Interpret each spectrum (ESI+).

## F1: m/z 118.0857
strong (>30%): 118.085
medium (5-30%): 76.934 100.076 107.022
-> Ion formula C5H12NO2+; adduct and structure open. RT 6.3 min.

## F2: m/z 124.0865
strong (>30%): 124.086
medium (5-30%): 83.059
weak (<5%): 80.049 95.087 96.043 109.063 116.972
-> Fragments: 83.059 C4H7N2+, 80.049 C5H6N+. Ion formula C6H10N3+; adduct and structure open. RT 11.5 min.

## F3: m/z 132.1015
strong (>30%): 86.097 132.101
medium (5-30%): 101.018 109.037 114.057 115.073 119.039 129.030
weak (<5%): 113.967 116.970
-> Ion C6H14NO2+, likely [M+H]+ of C6H13NO2; structure open. RT 7.9 min.
Chance of each structure for C6H13NO2 [M+H]+: 13% Isoleucine, CCC(C)C(N)C(=O)O; 5% Leucine, CC(C)CC(N)C(=O)O; 5% (2-amino-3-methylbutan-2-yl) formate, CC(C)C(C)(N)OC=O; 77% something else

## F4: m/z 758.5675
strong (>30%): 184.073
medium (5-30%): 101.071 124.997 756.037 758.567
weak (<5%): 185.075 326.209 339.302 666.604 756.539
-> Lipid: PC 34:2 (C42H80NO8P, [M+H]+). RT 12.2 min.

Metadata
Acquired on: maXis
Study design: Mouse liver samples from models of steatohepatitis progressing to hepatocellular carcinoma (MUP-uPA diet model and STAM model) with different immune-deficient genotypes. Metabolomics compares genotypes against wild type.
Run type: blank
Study: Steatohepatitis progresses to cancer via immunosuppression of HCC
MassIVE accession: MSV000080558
